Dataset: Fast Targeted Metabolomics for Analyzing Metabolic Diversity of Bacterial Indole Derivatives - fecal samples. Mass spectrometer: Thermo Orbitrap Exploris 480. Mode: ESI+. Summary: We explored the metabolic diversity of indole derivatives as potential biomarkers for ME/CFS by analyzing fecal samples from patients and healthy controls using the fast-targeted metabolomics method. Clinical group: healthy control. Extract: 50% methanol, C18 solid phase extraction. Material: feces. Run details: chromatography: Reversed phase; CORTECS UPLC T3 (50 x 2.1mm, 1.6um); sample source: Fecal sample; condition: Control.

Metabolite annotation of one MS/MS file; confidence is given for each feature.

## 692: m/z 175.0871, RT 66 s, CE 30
- 59.049 / 4 C3H7O+
- 69.070 / 5
- 70.065 / 4 C4H8N+
- 72.081 / 19
- 87.044 / 24
- 91.055 / 13 C7H7+ (C3H4N2O lost)
- 105.070 / 4 C8H9+ (C2H2N2O lost)
- 107.061 / 5 C6H7N2+ (C4H4O lost)
- 116.071 / 4
- 118.087 / 10
- 119.086 / 7 C9H11+ (CN2O lost)
- 129.103 / 15
- 130.065 / 28 C9H8N+ (CH3NO lost)
- 130.087 / 5
- 132.045 / 23 C8H6NO+ (C2H5N lost)
- 133.102 / 5
- 147.081 / 7
- 147.092 / 6 C9H11N2+ (CO lost)
- 148.113 / 9
- 157.077 / 18 C10H9N2+ (H2O lost)
- 158.061 / 59 C10H8NO+ (NH3 lost)
- 175.087 / 100 C10H11N2O+ precursor
ID: The ion is C10H11N2O+. Estimated probability 1.00.

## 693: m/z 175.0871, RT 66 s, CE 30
- 60.056 / 5
- 70.065 / 5 C4H8N+
- 72.081 / 13
- 87.044 / 20
- 91.055 / 13 C7H7+ (C3H4N2O lost)
- 105.070 / 4 C8H9+ (C2H2N2O lost)
- 107.061 / 5 C6H7N2+ (C4H4O lost)
- 112.076 / 4
- 116.071 / 5
- 118.087 / 10
- 119.086 / 7 C9H11+ (CN2O lost)
- 129.103 / 13
- 130.065 / 28 C9H8N+ (CH3NO lost)
- 130.087 / 7
- 132.045 / 23 C8H6NO+ (C2H5N lost)
- 133.102 / 4
- 147.081 / 7
- 147.092 / 4 C9H11N2+ (CO lost)
- 148.113 / 12
- 157.077 / 18 C10H9N2+ (H2O lost)
- 158.061 / 76 C10H8NO+ (NH3 lost)
- 175.087 / 100 C10H11N2O+ precursor
ID: The ion is C10H11N2O+. Estimated probability 1.00.

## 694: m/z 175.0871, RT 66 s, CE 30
- 60.056 / 5
- 70.065 / 5 C4H8N+
- 72.081 / 14
- 87.044 / 21
- 91.054 / 16 C7H7+ (C3H4N2O lost)
- 105.070 / 4 C8H9+ (C2H2N2O lost)
- 112.076 / 5
- 116.071 / 4
- 118.087 / 9
- 119.061 / 4 C7H7N2+ (C3H4O lost)
- 119.086 / 7 C9H11+ (CN2O lost)
- 129.103 / 14
- 130.066 / 30 C9H8N+ (CH3NO lost)
- 130.087 / 5
- 132.045 / 28 C8H6NO+ (C2H5N lost)
- 133.102 / 4
- 147.081 / 8
- 147.092 / 6 C9H11N2+ (CO lost)
- 148.113 / 16
- 157.077 / 22 C10H9N2+ (H2O lost)
- 158.061 / 75 C10H8NO+ (NH3 lost)
- 175.087 / 100 C10H11N2O+ precursor
ID: The ion is C10H11N2O+. Estimated probability 1.00.

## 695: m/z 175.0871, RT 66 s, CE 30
- 59.049 / 4 C3H7O+
- 72.081 / 13
- 87.044 / 23
- 91.055 / 14 C7H7+ (C3H4N2O lost)
- 94.066 / 5 C6H8N+ (C4H3NO lost)
- 105.070 / 4 C8H9+ (C2H2N2O lost)
- 116.071 / 5
- 118.087 / 11
- 119.061 / 8 C7H7N2+ (C3H4O lost)
- 119.086 / 9 C9H11+ (CN2O lost)
- 129.103 / 11
- 130.066 / 31 C9H8N+ (CH3NO lost)
- 130.087 / 5
- 132.045 / 27 C8H6NO+ (C2H5N lost)
- 133.077 / 4 C8H9N2+ (C2H2O lost)
- 133.102 / 4
- 147.081 / 5
- 147.092 / 7 C9H11N2+ (CO lost)
- 148.113 / 17
- 157.077 / 24 C10H9N2+ (H2O lost)
- 158.061 / 80 C10H8NO+ (NH3 lost)
- 175.087 / 100 C10H11N2O+ precursor
ID: The ion is C10H11N2O+. Estimated probability 1.00.

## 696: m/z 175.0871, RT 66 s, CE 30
- 70.065 / 6 C4H8N+
- 72.081 / 13
- 87.044 / 19
- 91.055 / 16 C7H7+ (C3H4N2O lost)
- 94.066 / 4 C6H8N+ (C4H3NO lost)
- 105.070 / 4 C8H9+ (C2H2N2O lost)
- 112.076 / 4
- 116.071 / 5
- 118.087 / 11
- 119.061 / 10 C7H7N2+ (C3H4O lost)
- 119.086 / 6 C9H11+ (CN2O lost)
- 129.103 / 10
- 130.066 / 29 C9H8N+ (CH3NO lost)
- 132.045 / 26 C8H6NO+ (C2H5N lost)
- 133.077 / 6 C8H9N2+ (C2H2O lost)
- 133.102 / 4
- 147.081 / 8
- 147.092 / 4 C9H11N2+ (CO lost)
- 148.113 / 17
- 157.077 / 25 C10H9N2+ (H2O lost)
- 158.061 / 78 C10H8NO+ (NH3 lost)
- 175.087 / 100 C10H11N2O+ precursor
ID: The ion is C10H11N2O+. Estimated probability 1.00.

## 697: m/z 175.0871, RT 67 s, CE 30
- 60.056 / 5
- 69.070 / 5
- 70.065 / 6 C4H8N+
- 72.081 / 12
- 87.044 / 24
- 91.055 / 17 C7H7+ (C3H4N2O lost)
- 94.066 / 5 C6H8N+ (C4H3NO lost)
- 105.070 / 6 C8H9+ (C2H2N2O lost)
- 118.087 / 9
- 119.061 / 19 C7H7N2+ (C3H4O lost)
- 119.086 / 7 C9H11+ (CN2O lost)
- 129.103 / 12
- 130.066 / 39 C9H8N+ (CH3NO lost)
- 132.045 / 26 C8H6NO+ (C2H5N lost)
- 133.065 / 5 C9H9O+ (CH2N2 lost)
- 133.077 / 14 C8H9N2+ (C2H2O lost)
- 147.081 / 8
- 147.092 / 7 C9H11N2+ (CO lost)
- 148.113 / 21
- 157.077 / 22 C10H9N2+ (H2O lost)
- 158.061 / 74 C10H8NO+ (NH3 lost)
- 175.087 / 100 C10H11N2O+ precursor
ID: The ion is C10H11N2O+. Estimated probability 1.00.

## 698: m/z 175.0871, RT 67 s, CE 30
- 60.056 / 8
- 69.070 / 5
- 72.081 / 14
- 87.044 / 23
- 91.055 / 16 C7H7+ (C3H4N2O lost)
- 105.070 / 5 C8H9+ (C2H2N2O lost)
- 116.071 / 7
- 118.087 / 10
- 119.061 / 22 C7H7N2+ (C3H4O lost)
- 119.086 / 6 C9H11+ (CN2O lost)
- 129.103 / 12
- 130.066 / 30 C9H8N+ (CH3NO lost)
- 130.087 / 5
- 132.045 / 30 C8H6NO+ (C2H5N lost)
- 133.076 / 17 C8H9N2+ (C2H2O lost)
- 133.102 / 6
- 147.081 / 7
- 147.092 / 5 C9H11N2+ (CO lost)
- 148.113 / 19
- 157.077 / 24 C10H9N2+ (H2O lost)
- 158.061 / 72 C10H8NO+ (NH3 lost)
- 175.087 / 100 C10H11N2O+ precursor
ID: The ion is C10H11N2O+. Estimated probability 1.00.

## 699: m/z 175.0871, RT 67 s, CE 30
- 60.056 / 5
- 69.070 / 7
- 72.081 / 16
- 87.044 / 21
- 91.055 / 22 C7H7+ (C3H4N2O lost)
- 107.061 / 5 C6H7N2+ (C4H4O lost)
- 116.071 / 5
- 118.087 / 12
- 119.061 / 26 C7H7N2+ (C3H4O lost)
- 119.086 / 8 C9H11+ (CN2O lost)
- 129.103 / 11
- 130.065 / 29 C9H8N+ (CH3NO lost)
- 130.087 / 6
- 132.045 / 26 C8H6NO+ (C2H5N lost)
- 133.077 / 21 C8H9N2+ (C2H2O lost)
- 133.102 / 8
- 147.081 / 9
- 147.092 / 7 C9H11N2+ (CO lost)
- 148.113 / 19
- 157.077 / 25 C10H9N2+ (H2O lost)
- 158.061 / 62 C10H8NO+ (NH3 lost)
- 175.087 / 100 C10H11N2O+ precursor
ID: The ion is C10H11N2O+. Estimated probability 1.00.

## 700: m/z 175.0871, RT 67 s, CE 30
- 69.070 / 7
- 70.065 / 5 C4H8N+
- 72.081 / 21
- 87.044 / 26
- 91.055 / 34 C7H7+ (C3H4N2O lost)
- 106.066 / 6 C7H8N+ (C3H3NO lost)
- 107.061 / 5 C6H7N2+ (C4H4O lost)
- 118.087 / 12
- 119.061 / 33 C7H7N2+ (C3H4O lost)
- 119.086 / 9 C9H11+ (CN2O lost)
- 127.087 / 9
- 129.103 / 12
- 130.066 / 25 C9H8N+ (CH3NO lost)
- 132.045 / 24 C8H6NO+ (C2H5N lost)
- 133.077 / 24 C8H9N2+ (C2H2O lost)
- 147.045 / 5
- 147.081 / 8
- 147.092 / 9 C9H11N2+ (CO lost)
- 148.113 / 17
- 157.077 / 20 C10H9N2+ (H2O lost)
- 158.061 / 62 C10H8NO+ (NH3 lost)
- 175.087 / 100 C10H11N2O+ precursor
ID: Ion C10H11N2O+, likely [M+H]+ of C10H10N2O; structure open. Estimated probability 0.77.

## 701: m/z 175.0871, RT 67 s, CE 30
- 69.070 / 5
- 72.081 / 18
- 82.065 / 5 C5H8N+ (C5H3NO lost)
- 87.044 / 21
- 91.054 / 40 C7H7+ (C3H4N2O lost)
- 105.070 / 6 C8H9+ (C2H2N2O lost)
- 106.066 / 5 C7H8N+ (C3H3NO lost)
- 107.061 / 6 C6H7N2+ (C4H4O lost)
- 118.087 / 12
- 119.061 / 30 C7H7N2+ (C3H4O lost)
- 119.086 / 6 C9H11+ (CN2O lost)
- 127.087 / 18
- 129.103 / 13
- 130.065 / 24 C9H8N+ (CH3NO lost)
- 132.045 / 16 C8H6NO+ (C2H5N lost)
- 133.077 / 21 C8H9N2+ (C2H2O lost)
- 147.081 / 10
- 147.092 / 6 C9H11N2+ (CO lost)
- 148.113 / 11
- 157.077 / 16 C10H9N2+ (H2O lost)
- 158.061 / 44 C10H8NO+ (NH3 lost)
- 175.087 / 100 C10H11N2O+ precursor
ID: Ion C10H11N2O+, likely [M+H]+ of C10H10N2O; structure open. Estimated probability 0.77.

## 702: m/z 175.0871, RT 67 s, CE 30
- 70.065 / 8 C4H8N+
- 72.081 / 19
- 82.065 / 12 C5H8N+ (C5H3NO lost)
- 87.044 / 26
- 91.055 / 56 C7H7+ (C3H4N2O lost)
- 118.087 / 12
- 119.061 / 30 C7H7N2+ (C3H4O lost)
- 119.086 / 10 C9H11+ (CN2O lost)
- 127.087 / 47
- 129.103 / 20
- 130.065 / 20 C9H8N+ (CH3NO lost)
- 130.087 / 7
- 132.045 / 19 C8H6NO+ (C2H5N lost)
- 133.076 / 24 C8H9N2+ (C2H2O lost)
- 133.102 / 6
- 147.045 / 6
- 147.081 / 13
- 147.092 / 10 C9H11N2+ (CO lost)
- 148.113 / 9
- 157.077 / 19 C10H9N2+ (H2O lost)
- 158.061 / 55 C10H8NO+ (NH3 lost)
- 175.087 / 100 C10H11N2O+ precursor
ID: Ion C10H11N2O+, likely [M+H]+ of C10H10N2O; structure open. Estimated probability 0.78.

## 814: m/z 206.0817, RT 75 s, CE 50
- 61.011 / 31
- 76.076 / 46
- 91.055 / 22 C7H7+
- 105.070 / 23 C8H9+
- 118.066 / 28 C8H8N+ (C3H4O3 lost)
- 120.081 / 52 C8H10N+ (C3H2O3 lost)
- 122.061 / 24 C7H8NO+ (C4H4O2 lost)
- 130.066 / 48 C9H8N+ (C2H4O3 lost)
- 132.081 / 72 C9H10N+ (C2H2O3 lost)
- 136.077 / 25 C8H10NO+ (C3H2O2 lost)
- 146.061 / 33 C9H8NO+ (C2H4O2 lost)
- 147.064 / 71
- 158.097 / 21
- 160.076 / 82 C10H10NO+ (CH2O2 lost)
- 160.113 / 27
- 162.092 / 89 C10H12NO+ (CO2 lost)
- 164.071 / 26 C9H10NO2+ (C2H2O lost)
- 178.087 / 63 C10H12NO2+ (CO lost)
- 188.071 / 40 C11H10NO2+ (H2O lost)
- 188.108 / 23
- 189.075 / 20
- 206.082 / 100 C11H12NO3+ precursor
ID: The ion is C11H12NO3+. Estimated probability 1.00.

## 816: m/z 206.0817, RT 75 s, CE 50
- 61.011 / 50
- 76.076 / 38
- 91.055 / 27 C7H7+
- 105.070 / 24 C8H9+
- 118.066 / 24 C8H8N+ (C3H4O3 lost)
- 120.081 / 44 C8H10N+ (C3H2O3 lost)
- 122.061 / 22 C7H8NO+ (C4H4O2 lost)
- 124.076 / 22 C7H10NO+ (C4H2O2 lost)
- 130.066 / 67 C9H8N+ (C2H4O3 lost)
- 132.081 / 77 C9H10N+ (C2H2O3 lost)
- 146.061 / 42 C9H8NO+ (C2H4O2 lost)
- 147.063 / 51
- 150.092 / 30 C9H12NO+ (C2O2 lost)
- 158.097 / 29
- 160.076 / 82 C10H10NO+ (CH2O2 lost)
- 162.092 / 100 C10H12NO+ (CO2 lost)
- 178.087 / 58 C10H12NO2+ (CO lost)
- 178.123 / 23
- 188.072 / 39 C11H10NO2+ (H2O lost)
- 188.108 / 25
- 189.075 / 26
- 206.082 / 74 C11H12NO3+ precursor
ID: Ion C11H12NO3+, likely [M+H]+ of C11H11NO3; structure open. Estimated probability 0.79.

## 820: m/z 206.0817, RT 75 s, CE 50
- 61.011 / 35
- 76.076 / 42
- 91.055 / 38 C7H7+
- 105.070 / 35 C8H9+
- 118.066 / 26 C8H8N+ (C3H4O3 lost)
- 120.081 / 50 C8H10N+ (C3H2O3 lost)
- 121.084 / 32
- 124.076 / 33 C7H10NO+ (C4H2O2 lost)
- 130.066 / 67 C9H8N+ (C2H4O3 lost)
- 132.081 / 66 C9H10N+ (C2H2O3 lost)
- 136.076 / 29 C8H10NO+ (C3H2O2 lost)
- 146.061 / 35 C9H8NO+ (C2H4O2 lost)
- 147.063 / 48
- 150.092 / 29 C9H12NO+ (C2O2 lost)
- 158.097 / 25
- 160.076 / 84 C10H10NO+ (CH2O2 lost)
- 162.092 / 85 C10H12NO+ (CO2 lost)
- 164.071 / 24 C9H10NO2+ (C2H2O lost)
- 178.087 / 89 C10H12NO2+ (CO lost)
- 188.071 / 35 C11H10NO2+ (H2O lost)
- 188.108 / 29
- 206.082 / 100 C11H12NO3+ precursor
ID: Ion C11H12NO3+, likely [M+H]+ of C11H11NO3; structure open. Estimated probability 0.77.

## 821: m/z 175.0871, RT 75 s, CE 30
- 60.056 / 8
- 70.065 / 8 C4H8N+
- 72.081 / 9
- 87.044 / 19
- 91.055 / 100 C7H7+ (C3H4N2O lost)
- 105.070 / 7 C8H9+ (C2H2N2O lost)
- 116.071 / 7
- 117.070 / 5 C9H9+ (CH2N2O lost)
- 118.087 / 6
- 119.086 / 20 C9H11+ (CN2O lost)
- 129.070 / 8
- 129.103 / 8
- 130.065 / 7 C9H8N+ (CH3NO lost)
- 131.086 / 5
- 132.057 / 5
- 133.065 / 7 C9H9O+ (CH2N2 lost)
- 133.102 / 10
- 147.081 / 28
- 147.092 / 11 C9H11N2+ (CO lost)
- 147.117 / 8
- 157.102 / 5
- 175.087 / 71 C10H11N2O+ precursor
ID: Ion formula probably C10H11N2O+. Estimated probability 0.81.

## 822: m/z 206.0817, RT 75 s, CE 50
- 61.011 / 26
- 69.034 / 25 C4H5O+
- 76.076 / 29
- 91.055 / 32 C7H7+
- 105.070 / 28 C8H9+
- 120.081 / 55 C8H10N+ (C3H2O3 lost)
- 121.085 / 40
- 130.066 / 47 C9H8N+ (C2H4O3 lost)
- 132.081 / 66 C9H10N+ (C2H2O3 lost)
- 136.076 / 35 C8H10NO+ (C3H2O2 lost)
- 146.060 / 44 C9H8NO+ (C2H4O2 lost)
- 147.064 / 34
- 150.092 / 32 C9H12NO+ (C2O2 lost)
- 158.097 / 24
- 160.076 / 63 C10H10NO+ (CH2O2 lost)
- 160.113 / 30
- 162.092 / 94 C10H12NO+ (CO2 lost)
- 164.071 / 22 C9H10NO2+ (C2H2O lost)
- 178.087 / 66 C10H12NO2+ (CO lost)
- 178.123 / 27
- 188.071 / 41 C11H10NO2+ (H2O lost)
- 206.082 / 100 C11H12NO3+ precursor
ID: The ion is C11H12NO3+. Estimated probability 1.00.

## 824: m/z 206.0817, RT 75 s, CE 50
- 76.076 / 25
- 91.055 / 23 C7H7+
- 118.066 / 23 C8H8N+ (C3H4O3 lost)
- 120.081 / 56 C8H10N+ (C3H2O3 lost)
- 121.085 / 22
- 130.066 / 36 C9H8N+ (C2H4O3 lost)
- 132.081 / 65 C9H10N+ (C2H2O3 lost)
- 134.097 / 23 C9H12N+ (C2O3 lost)
- 136.076 / 33 C8H10NO+ (C3H2O2 lost)
- 146.024 / 33
- 146.061 / 35 C9H8NO+ (C2H4O2 lost)
- 147.063 / 42
- 150.092 / 21 C9H12NO+ (C2O2 lost)
- 160.076 / 62 C10H10NO+ (CH2O2 lost)
- 160.113 / 35
- 162.092 / 99 C10H12NO+ (CO2 lost)
- 164.071 / 22 C9H10NO2+ (C2H2O lost)
- 178.087 / 56 C10H12NO2+ (CO lost)
- 178.124 / 21
- 188.071 / 40 C11H10NO2+ (H2O lost)
- 188.108 / 22
- 206.082 / 100 C11H12NO3+ precursor
ID: The ion is C11H12NO3+. Estimated probability 1.00.

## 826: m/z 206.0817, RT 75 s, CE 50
- 58.065 / 25 C3H8N+
- 76.076 / 27
- 79.054 / 20 C6H7+
- 91.055 / 20 C7H7+
- 95.050 / 19 C6H7O+
- 105.070 / 24 C8H9+
- 120.081 / 58 C8H10N+ (C3H2O3 lost)
- 121.085 / 27
- 130.066 / 42 C9H8N+ (C2H4O3 lost)
- 132.081 / 65 C9H10N+ (C2H2O3 lost)
- 136.076 / 31 C8H10NO+ (C3H2O2 lost)
- 146.024 / 64
- 146.061 / 25 C9H8NO+ (C2H4O2 lost)
- 147.063 / 40
- 160.076 / 64 C10H10NO+ (CH2O2 lost)
- 160.113 / 28
- 162.092 / 100 C10H12NO+ (CO2 lost)
- 164.071 / 22 C9H10NO2+ (C2H2O lost)
- 178.087 / 57 C10H12NO2+ (CO lost)
- 178.123 / 23
- 188.071 / 39 C11H10NO2+ (H2O lost)
- 206.082 / 94 C11H12NO3+ precursor
ID: The ion is C11H12NO3+. Estimated probability 1.00.

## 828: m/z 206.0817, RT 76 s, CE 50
- 76.076 / 27
- 91.055 / 17 C7H7+
- 105.070 / 15 C8H9+
- 120.081 / 67 C8H10N+ (C3H2O3 lost)
- 121.085 / 38
- 130.066 / 20 C9H8N+ (C2H4O3 lost)
- 132.081 / 55 C9H10N+ (C2H2O3 lost)
- 136.076 / 34 C8H10NO+ (C3H2O2 lost)
- 146.024 / 91
- 146.061 / 22 C9H8NO+ (C2H4O2 lost)
- 147.064 / 29
- 150.092 / 13 C9H12NO+ (C2O2 lost)
- 158.097 / 14
- 160.077 / 45 C10H10NO+ (CH2O2 lost)
- 160.113 / 14
- 162.092 / 100 C10H12NO+ (CO2 lost)
- 164.071 / 18 C9H10NO2+ (C2H2O lost)
- 178.087 / 50 C10H12NO2+ (CO lost)
- 178.124 / 18
- 188.071 / 23 C11H10NO2+ (H2O lost)
- 188.108 / 14
- 206.082 / 66 C11H12NO3+ precursor
ID: The ion is C11H12NO3+. Estimated probability 1.00.

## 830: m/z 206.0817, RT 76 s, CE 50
- 61.011 / 16
- 76.076 / 29
- 80.050 / 14 C5H6N+
- 105.070 / 18 C8H9+
- 120.081 / 76 C8H10N+ (C3H2O3 lost)
- 121.065 / 20 C8H9O+ (C3H3NO2 lost)
- 121.085 / 73
- 132.081 / 52 C9H10N+ (C2H2O3 lost)
- 136.076 / 29 C8H10NO+ (C3H2O2 lost)
- 146.024 / 91
- 146.060 / 28 C9H8NO+ (C2H4O2 lost)
- 146.097 / 19
- 147.063 / 35
- 150.092 / 22 C9H12NO+ (C2O2 lost)
- 160.076 / 55 C10H10NO+ (CH2O2 lost)
- 160.113 / 15
- 162.092 / 100 C10H12NO+ (CO2 lost)
- 164.072 / 17 C9H10NO2+ (C2H2O lost)
- 178.086 / 29 C10H12NO2+ (CO lost)
- 188.072 / 22 C11H10NO2+ (H2O lost)
- 188.108 / 18
- 206.082 / 81 C11H12NO3+ precursor
ID: The ion is C11H12NO3+. Estimated probability 1.00.

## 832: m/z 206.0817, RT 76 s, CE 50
- 58.065 / 12 C3H8N+
- 76.076 / 20
- 94.066 / 12 C6H8N+
- 105.070 / 14 C8H9+
- 108.045 / 13 C6H6NO+ (C5H6O2 lost)
- 120.081 / 71 C8H10N+ (C3H2O3 lost)
- 121.084 / 68
- 122.061 / 12 C7H8NO+ (C4H4O2 lost)
- 132.081 / 43 C9H10N+ (C2H2O3 lost)
- 136.076 / 21 C8H10NO+ (C3H2O2 lost)
- 146.024 / 63
- 146.061 / 32 C9H8NO+ (C2H4O2 lost)
- 147.063 / 32
- 150.092 / 15 C9H12NO+ (C2O2 lost)
- 160.076 / 38 C10H10NO+ (CH2O2 lost)
- 160.113 / 15
- 162.092 / 100 C10H12NO+ (CO2 lost)
- 178.087 / 28 C10H12NO2+ (CO lost)
- 178.124 / 16
- 188.071 / 22 C11H10NO2+ (H2O lost)
- 188.108 / 13
- 206.082 / 67 C11H12NO3+ precursor
ID: The ion is C11H12NO3+. Estimated probability 0.99.

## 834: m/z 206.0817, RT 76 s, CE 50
- 61.011 / 14
- 76.076 / 19
- 91.055 / 12 C7H7+
- 105.070 / 12 C8H9+
- 120.081 / 60 C8H10N+ (C3H2O3 lost)
- 121.065 / 11 C8H9O+ (C3H3NO2 lost)
- 121.084 / 58
- 122.061 / 12 C7H8NO+ (C4H4O2 lost)
- 130.066 / 13 C9H8N+ (C2H4O3 lost)
- 132.081 / 41 C9H10N+ (C2H2O3 lost)
- 136.076 / 18 C8H10NO+ (C3H2O2 lost)
- 146.024 / 44
- 146.061 / 27 C9H8NO+ (C2H4O2 lost)
- 147.063 / 23
- 160.076 / 38 C10H10NO+ (CH2O2 lost)
- 160.113 / 15
- 162.092 / 100 C10H12NO+ (CO2 lost)
- 164.071 / 11 C9H10NO2+ (C2H2O lost)
- 178.087 / 27 C10H12NO2+ (CO lost)
- 188.071 / 22 C11H10NO2+ (H2O lost)
- 188.108 / 12
- 206.082 / 48 C11H12NO3+ precursor
ID: The ion is C11H12NO3+. Estimated probability 0.99.

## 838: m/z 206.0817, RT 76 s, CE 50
- 57.070 / 9
- 76.076 / 11
- 105.070 / 9 C8H9+
- 120.081 / 53 C8H10N+ (C3H2O3 lost)
- 121.085 / 35
- 122.061 / 9 C7H8NO+ (C4H4O2 lost)
- 132.081 / 33 C9H10N+ (C2H2O3 lost)
- 136.076 / 11 C8H10NO+ (C3H2O2 lost)
- 146.024 / 15
- 146.061 / 17 C9H8NO+ (C2H4O2 lost)
- 146.097 / 9
- 147.064 / 18
- 150.092 / 12 C9H12NO+ (C2O2 lost)
- 150.111 / 12
- 160.076 / 43 C10H10NO+ (CH2O2 lost)
- 160.113 / 10
- 162.092 / 100 C10H12NO+ (CO2 lost)
- 164.071 / 16 C9H10NO2+ (C2H2O lost)
- 178.087 / 19 C10H12NO2+ (CO lost)
- 188.071 / 23 C11H10NO2+ (H2O lost)
- 188.108 / 10
- 206.082 / 37 C11H12NO3+ precursor
ID: Ion C11H12NO3+, likely [M+H]+ of C11H11NO3; structure open. Estimated probability 0.81.

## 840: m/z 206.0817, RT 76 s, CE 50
- 58.065 / 9 C3H8N+
- 76.076 / 11
- 91.055 / 9 C7H7+
- 105.070 / 8 C8H9+
- 118.066 / 9 C8H8N+ (C3H4O3 lost)
- 120.081 / 44 C8H10N+ (C3H2O3 lost)
- 121.085 / 16
- 132.081 / 35 C9H10N+ (C2H2O3 lost)
- 136.076 / 13 C8H10NO+ (C3H2O2 lost)
- 146.061 / 15 C9H8NO+ (C2H4O2 lost)
- 146.097 / 8
- 147.064 / 19
- 150.092 / 11 C9H12NO+ (C2O2 lost)
- 150.111 / 12
- 160.076 / 44 C10H10NO+ (CH2O2 lost)
- 160.113 / 9
- 162.092 / 100 C10H12NO+ (CO2 lost)
- 164.072 / 13 C9H10NO2+ (C2H2O lost)
- 178.087 / 20 C10H12NO2+ (CO lost)
- 178.123 / 8
- 188.071 / 17 C11H10NO2+ (H2O lost)
- 206.082 / 38 C11H12NO3+ precursor
ID: The ion is C11H12NO3+. Estimated probability 0.99.

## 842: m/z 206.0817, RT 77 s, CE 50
- 76.076 / 10
- 91.055 / 8 C7H7+
- 95.049 / 7 C6H7O+
- 106.066 / 7 C7H8N+
- 120.081 / 36 C8H10N+ (C3H2O3 lost)
- 121.085 / 7
- 130.066 / 8 C9H8N+ (C2H4O3 lost)
- 132.081 / 26 C9H10N+ (C2H2O3 lost)
- 134.097 / 7 C9H12N+ (C2O3 lost)
- 136.076 / 7 C8H10NO+ (C3H2O2 lost)
- 146.061 / 11 C9H8NO+ (C2H4O2 lost)
- 147.063 / 14
- 150.092 / 11 C9H12NO+ (C2O2 lost)
- 150.111 / 7
- 160.076 / 39 C10H10NO+ (CH2O2 lost)
- 162.092 / 100 C10H12NO+ (CO2 lost)
- 164.071 / 20 C9H10NO2+ (C2H2O lost)
- 178.087 / 12 C10H12NO2+ (CO lost)
- 178.123 / 7
- 188.072 / 16 C11H10NO2+ (H2O lost)
- 188.107 / 7
- 206.083 / 32 C11H12NO3+ precursor
ID: Ion C11H12NO3+, likely [M+H]+ of C11H11NO3; structure open. Estimated probability 0.83.
